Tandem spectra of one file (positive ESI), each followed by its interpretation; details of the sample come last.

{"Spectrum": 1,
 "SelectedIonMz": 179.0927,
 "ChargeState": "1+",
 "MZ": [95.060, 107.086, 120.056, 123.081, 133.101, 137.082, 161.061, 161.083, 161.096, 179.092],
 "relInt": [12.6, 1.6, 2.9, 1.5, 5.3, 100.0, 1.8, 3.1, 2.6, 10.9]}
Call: Ion formula C8H11N4O+; adduct and structure open. Estimated probability 1.00. RT 14 s.
Assigned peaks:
  95.060 C5H7N2+ (C3H4N2O lost)
  137.082 C6H9N4+ (C2H2O lost)
  179.092 precursor

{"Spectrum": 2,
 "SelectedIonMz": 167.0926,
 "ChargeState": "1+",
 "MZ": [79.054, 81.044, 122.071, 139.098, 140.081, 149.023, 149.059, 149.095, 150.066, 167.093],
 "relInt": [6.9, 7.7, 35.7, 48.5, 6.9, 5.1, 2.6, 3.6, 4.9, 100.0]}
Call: Ion formula C7H11N4O+; adduct and structure open. Estimated probability 0.99. RT 38 s.
Assigned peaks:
  81.044 C4H5N2+ (C3H6N2O lost)
  122.071 C6H8N3+ (CH3NO lost)
  139.098 C6H11N4+ (CO lost)
  140.081 C6H10N3O+ (HCN lost)
  150.066 C7H8N3O+ (NH3 lost)
  167.093 precursor

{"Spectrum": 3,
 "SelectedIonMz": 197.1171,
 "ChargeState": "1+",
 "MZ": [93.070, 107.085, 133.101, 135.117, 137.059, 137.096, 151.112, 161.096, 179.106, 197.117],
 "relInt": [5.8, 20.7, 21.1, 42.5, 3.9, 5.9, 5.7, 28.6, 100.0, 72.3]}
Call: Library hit: Loliolide; C11H16O3; [M+H]+; CC1(C)CC(O)CC2(C)OC(=O)C=C12. RT 56 s.
Assigned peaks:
  93.070 C7H9+ (C4H8O3 lost)
  107.085 C8H11+ (C3H6O3 lost)
  133.101 C10H13+ (CH2O2 + H2O lost)
  135.117 C10H15+ (CH2O3 lost)
  137.059 C8H9O2+ (C3H8O lost)
  137.096 C9H13O+ (C2H4O2 lost)
  151.112 C10H15O+ (CH2O2 lost)
  161.096 C11H13O+ (2 H2O lost)
  179.106 C11H15O2+ (H2O lost)
  197.117 precursor

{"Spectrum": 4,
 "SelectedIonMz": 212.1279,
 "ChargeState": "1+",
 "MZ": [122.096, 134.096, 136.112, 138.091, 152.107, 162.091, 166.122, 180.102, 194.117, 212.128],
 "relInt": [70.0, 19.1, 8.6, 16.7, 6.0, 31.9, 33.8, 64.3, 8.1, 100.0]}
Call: Ion C11H18NO3+, likely [M+H]+ of C11H17NO3; structure open. Estimated probability 0.96. RT 71 s.
Assigned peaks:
  122.096 C8H12N+ (C3H6O3 lost)
  134.096 C9H12N+ (C2H6O3 lost)
  136.112 C9H14N+ (C2H4O3 lost)
  138.091 C8H12NO+ (C3H6O2 lost)
  152.107 C9H14NO+ (C2H4O2 lost)
  162.091 C10H12NO+ (CH6O2 lost)
  166.122 C10H16NO+ (CH2O2 lost)
  180.102 C10H14NO2+ (CH4O lost)
  194.117 C11H16NO2+ (H2O lost)
  212.128 precursor

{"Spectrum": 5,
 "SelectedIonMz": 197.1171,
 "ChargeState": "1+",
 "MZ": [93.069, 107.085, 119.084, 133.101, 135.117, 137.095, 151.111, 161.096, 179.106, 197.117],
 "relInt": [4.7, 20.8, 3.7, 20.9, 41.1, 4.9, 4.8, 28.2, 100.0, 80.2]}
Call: C11H16O3, seen as [M+H]+. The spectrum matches Loliolide, CC12CC(O)CC(C)(C)C1=CC(=O)O2 (MSI level 2). RT 118 s.
Assigned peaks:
  93.069 C7H9+ (C4H8O3 lost)
  107.085 C8H11+ (C3H6O3 lost)
  119.084 C9H11+ (C2H6O3 lost)
  133.101 C10H13+ (CH2O2 + H2O lost)
  135.117 C10H15+ (CH2O3 lost)
  137.095 C9H13O+ (C2H4O2 lost)
  151.111 C10H15O+ (CH2O2 lost)
  161.096 C11H13O+ (2 H2O lost)
  179.106 C11H15O2+ (H2O lost)
  197.117 precursor

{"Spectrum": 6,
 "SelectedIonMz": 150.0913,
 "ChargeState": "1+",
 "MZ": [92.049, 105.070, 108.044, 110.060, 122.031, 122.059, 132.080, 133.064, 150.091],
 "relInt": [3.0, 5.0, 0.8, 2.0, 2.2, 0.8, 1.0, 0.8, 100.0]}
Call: Ion formula C9H12NO+; adduct and structure open. Estimated probability 1.00. RT 138 s.
Assigned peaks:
  92.049 C6H6N+ (C3H6O lost)
  105.070 C8H9+ (CH3NO lost)
  108.044 C6H6NO+ (C3H6 lost)
  110.060 C6H8NO+ (C3H4 lost)
  122.059 C7H8NO+ (C2H4 lost)
  132.080 C9H10N+ (H2O lost)
  133.064 C9H9O+ (NH3 lost)
  150.091 precursor

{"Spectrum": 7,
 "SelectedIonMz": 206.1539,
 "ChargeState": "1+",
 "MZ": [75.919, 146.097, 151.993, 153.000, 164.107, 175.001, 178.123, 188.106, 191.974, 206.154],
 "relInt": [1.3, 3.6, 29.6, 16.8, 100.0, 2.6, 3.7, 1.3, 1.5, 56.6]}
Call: Ion formula C13H20NO+; adduct and structure open. Estimated probability 0.97. RT 167 s.
Assigned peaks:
  164.107 C10H14NO+ (C3H6 lost)
  206.154 precursor

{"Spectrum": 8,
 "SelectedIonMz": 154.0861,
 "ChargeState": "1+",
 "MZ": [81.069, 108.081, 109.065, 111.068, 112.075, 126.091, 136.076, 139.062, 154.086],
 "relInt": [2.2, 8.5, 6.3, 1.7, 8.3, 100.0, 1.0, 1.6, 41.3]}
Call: Ion formula C8H12NO2+; adduct and structure open. Estimated probability 1.00. RT 183 s.
Assigned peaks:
  108.081 C7H10N+ (CH2O2 lost)
  109.065 C7H9O+ (CH3NO lost)
  112.075 C6H10NO+ (C2H2O lost)
  126.091 C7H12NO+ (CO lost)
  154.086 precursor

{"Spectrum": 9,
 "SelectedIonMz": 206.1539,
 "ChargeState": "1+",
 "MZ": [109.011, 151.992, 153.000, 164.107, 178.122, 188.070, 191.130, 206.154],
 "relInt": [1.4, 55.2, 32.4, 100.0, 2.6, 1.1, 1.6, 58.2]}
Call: Ion formula C13H20NO+; adduct and structure open. Estimated probability 0.97. RT 189 s.
Assigned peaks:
  164.107 C10H14NO+ (C3H6 lost)
  206.154 precursor

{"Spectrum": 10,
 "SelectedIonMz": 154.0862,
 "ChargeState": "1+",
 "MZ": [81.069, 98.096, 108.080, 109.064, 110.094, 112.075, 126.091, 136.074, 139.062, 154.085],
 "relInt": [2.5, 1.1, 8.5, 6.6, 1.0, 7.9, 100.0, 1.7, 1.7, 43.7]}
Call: Ion formula C8H12NO2+; adduct and structure open. Estimated probability 1.00. RT 213 s.
Assigned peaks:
  108.080 C7H10N+ (CH2O2 lost)
  109.064 C7H9O+ (CH3NO lost)
  112.075 C6H10NO+ (C2H2O lost)
  126.091 C7H12NO+ (CO lost)
  154.085 precursor

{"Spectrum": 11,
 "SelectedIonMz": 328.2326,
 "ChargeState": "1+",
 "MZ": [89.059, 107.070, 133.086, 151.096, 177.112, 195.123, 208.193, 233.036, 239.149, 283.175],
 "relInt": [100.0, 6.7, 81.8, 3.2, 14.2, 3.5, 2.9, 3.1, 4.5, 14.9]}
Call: Ion C14H34NO7+, likely [M+NH4]+ of C14H30O7; structure open. Likely class: Organooxygen compounds. Estimated probability 0.94. RT 223 s.
Assigned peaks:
  89.059 C4H9O2+
  107.070 C4H11O3+
  133.086 C6H13O3+ (C8H21NO4 lost)
  177.112 C8H17O4+ (C6H17NO3 lost)
  239.149 C10H23O6+ (C4H11NO lost)
  283.175 C12H27O7+ (C2H7N lost)
Candidates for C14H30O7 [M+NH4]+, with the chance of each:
  CCOCCOCCOCCOCCOCCOCCO (0.48)
  CCC(O)COCCOCCOCCOCCOCCO (0.03)
  other (0.49)

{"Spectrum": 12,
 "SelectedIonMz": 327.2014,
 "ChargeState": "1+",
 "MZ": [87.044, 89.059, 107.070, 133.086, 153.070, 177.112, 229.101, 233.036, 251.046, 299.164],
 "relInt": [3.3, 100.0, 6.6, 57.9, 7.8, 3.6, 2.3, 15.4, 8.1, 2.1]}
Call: Best structure, with high confidence: heptaethylene glycol, OCCOCCOCCOCCOCCOCCOCCO (C14H30O8, [M+H]+). Estimated probability 0.92. RT 248 s.
Assigned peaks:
  89.059 C4H9O2+ (piece *CCOCCO)
  107.070 C4H11O3+ (piece *OCCOCCO)
  133.086 C6H13O3+ (piece *CCOCCOCCO)
  153.070 C12H9+ (C2H22O8 lost)
Candidates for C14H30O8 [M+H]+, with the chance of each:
  heptaethylene glycol, OCCOCCOCCOCCOCCOCCOCCO (0.92)
  other (0.08)

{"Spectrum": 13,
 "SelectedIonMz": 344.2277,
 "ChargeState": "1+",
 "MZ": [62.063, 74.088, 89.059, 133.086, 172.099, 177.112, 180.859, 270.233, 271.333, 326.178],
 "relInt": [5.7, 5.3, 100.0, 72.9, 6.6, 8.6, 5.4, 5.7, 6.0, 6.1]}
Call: Best structure, with high confidence: heptaethylene glycol, OCCOCCOCCOCCOCCOCCOCCO (C14H30O8, [M+NH4]+). Likely class: Organooxygen compounds. Estimated probability 0.91. RT 248 s.
Assigned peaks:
  89.059 C4H9O2+ (piece *CCOCCO)
  133.086 C6H13O3+ (piece *CCOCCOCCO)
  177.112 C8H17O4+ (piece *CCOCCOCCOCCO)
Candidates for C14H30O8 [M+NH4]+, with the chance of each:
  heptaethylene glycol, OCCOCCOCCOCCOCCOCCOCCO (0.91)
  other (0.09)

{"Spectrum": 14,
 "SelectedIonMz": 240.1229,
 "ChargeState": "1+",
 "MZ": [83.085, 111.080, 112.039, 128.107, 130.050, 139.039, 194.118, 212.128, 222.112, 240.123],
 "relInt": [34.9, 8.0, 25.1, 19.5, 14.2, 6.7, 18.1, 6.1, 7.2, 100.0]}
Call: Ion formula C12H18NO4+; adduct and structure open. Estimated probability 1.00. RT 261 s.
Assigned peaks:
  83.085 C6H11+ (C6H7NO4 lost)
  111.080 C7H11O+ (C5H7NO3 lost)
  112.039 C5H6NO2+ (C7H12O2 lost)
  128.107 C7H14NO+ (C5H4O3 lost)
  130.050 C5H8NO3+ (C7H10O lost)
  139.039 C7H7O3+ (C5H11NO lost)
  194.118 C11H16NO2+ (CH2O2 lost)
  212.128 C11H18NO3+ (CO lost)
  222.112 C12H16NO3+ (H2O lost)
  240.123 precursor

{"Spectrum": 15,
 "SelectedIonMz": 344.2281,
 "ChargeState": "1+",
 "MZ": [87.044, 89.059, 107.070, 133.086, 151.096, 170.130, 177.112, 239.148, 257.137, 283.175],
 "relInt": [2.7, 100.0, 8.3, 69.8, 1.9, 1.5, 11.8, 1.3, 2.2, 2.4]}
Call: Best structure, with high confidence: heptaethylene glycol, OCCOCCOCCOCCOCCOCCOCCO (C14H30O8, [M+NH4]+). Likely class: Organooxygen compounds. Estimated probability 0.94. RT 271 s.
Assigned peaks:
  89.059 C4H9O2+ (piece *CCOCCO)
  107.070 C4H11O3+ (piece *OCCOCCO)
  133.086 C6H13O3+ (piece *CCOCCOCCO)
  177.112 C8H17O4+ (piece *CCOCCOCCOCCO)
Candidates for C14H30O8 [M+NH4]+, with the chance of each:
  heptaethylene glycol, OCCOCCOCCOCCOCCOCCOCCO (0.94)
  other (0.06)

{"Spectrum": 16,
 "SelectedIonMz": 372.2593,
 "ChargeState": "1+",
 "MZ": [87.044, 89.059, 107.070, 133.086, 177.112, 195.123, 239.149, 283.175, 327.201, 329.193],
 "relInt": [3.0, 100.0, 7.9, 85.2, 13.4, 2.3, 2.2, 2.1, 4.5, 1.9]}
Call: Ion C16H38NO8+, likely [M+NH4]+ of C16H34O8; structure open. Likely class: Organooxygen compounds. Estimated probability 0.99. RT 271 s.
Assigned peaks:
  89.059 C4H9O2+
  107.070 C4H11O3+
  133.086 C6H13O3+
  177.112 C8H17O4+ (C8H21NO4 lost)
  327.201 C14H31O8+ (C2H7N lost)
Candidates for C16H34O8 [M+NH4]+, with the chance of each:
  CCOCCOCCOCCOCCOCCOCCOCCO (0.30)
  other (0.70)

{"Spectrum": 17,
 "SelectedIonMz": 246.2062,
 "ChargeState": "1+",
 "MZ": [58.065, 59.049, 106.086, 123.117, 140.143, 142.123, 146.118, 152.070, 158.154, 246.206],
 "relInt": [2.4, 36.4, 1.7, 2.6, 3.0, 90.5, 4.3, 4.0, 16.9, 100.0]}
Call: Ion formula C13H28NO3+; adduct and structure open. Estimated probability 0.99. RT 282 s.
Assigned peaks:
  59.049 C3H7O+ (C10H21NO2 lost)
  142.123 C8H16NO+ (C5H12O2 lost)
  146.118 C7H16NO2+ (C6H12O lost)
  158.154 C9H20NO+ (C4H8O2 lost)
  246.206 precursor

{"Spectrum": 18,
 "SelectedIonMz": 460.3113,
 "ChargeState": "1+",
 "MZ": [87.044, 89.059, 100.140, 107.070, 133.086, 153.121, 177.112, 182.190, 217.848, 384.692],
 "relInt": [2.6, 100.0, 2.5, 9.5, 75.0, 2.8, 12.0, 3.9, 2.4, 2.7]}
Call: Ion C20H46NO10+, likely [M+NH4]+ of C20H42O10; structure open. Estimated probability 0.97. RT 325 s.
Assigned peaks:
  89.059 C4H9O2+
  107.070 C4H11O3+
  133.086 C6H13O3+
  177.112 C8H17O4+
Candidates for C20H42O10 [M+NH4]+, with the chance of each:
  OCCOCCOCCOCCOCCCCOCCOCCOCCOCCO (0.48)
  PEG-10EO, CCOCCOCCOCCOCCOCCOCCOCCOCCOCCO (0.08)
  other (0.44)

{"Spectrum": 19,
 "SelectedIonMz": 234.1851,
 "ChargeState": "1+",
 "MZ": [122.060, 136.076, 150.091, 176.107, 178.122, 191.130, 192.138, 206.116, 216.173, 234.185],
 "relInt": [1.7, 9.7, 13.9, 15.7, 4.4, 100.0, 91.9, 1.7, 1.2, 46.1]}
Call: Ion C15H24NO+, likely [M+H]+ of C15H23NO; structure open. Estimated probability 0.98. RT 338 s.
Assigned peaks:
  136.076 C8H10NO+ (C7H14 lost)
  150.091 C9H12NO+ (C6H12 lost)
  176.107 C11H14NO+ (C4H10 lost)
  178.122 C11H16NO+ (C4H8 lost)
  191.130 C12H17NO+•
  192.138 C12H18NO+ (C3H6 lost)
  234.185 precursor

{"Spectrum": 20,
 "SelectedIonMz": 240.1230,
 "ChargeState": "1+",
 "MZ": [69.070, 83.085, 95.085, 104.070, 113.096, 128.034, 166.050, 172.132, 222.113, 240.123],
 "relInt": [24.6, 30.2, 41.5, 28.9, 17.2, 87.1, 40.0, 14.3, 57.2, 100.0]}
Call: Ion C12H18NO4+, likely [M+H]+ of C12H17NO4; structure open. Estimated probability 0.84. RT 342 s.
Assigned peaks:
  69.070 C5H9+ (C7H9NO4 lost)
  83.085 C6H11+ (C6H7NO4 lost)
  95.085 C7H11+ (C5H7NO4 lost)
  104.070 C4H10NO2+ (C8H8O2 lost)
  113.096 C7H13O+ (C5H5NO3 lost)
  128.034 C5H6NO3+ (C7H12O lost)
  166.050 C8H8NO3+ (C4H10O lost)
  222.113 C12H16NO3+ (H2O lost)
  240.123 precursor

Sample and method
Source given for the study: environmental samples
Mass spectrometer: Q Exactive
Preparation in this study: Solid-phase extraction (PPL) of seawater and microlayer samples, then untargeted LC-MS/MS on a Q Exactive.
Material: filter
Extract: solid-phase extraction (PPL)
Setting: seaspray mesocosm
Data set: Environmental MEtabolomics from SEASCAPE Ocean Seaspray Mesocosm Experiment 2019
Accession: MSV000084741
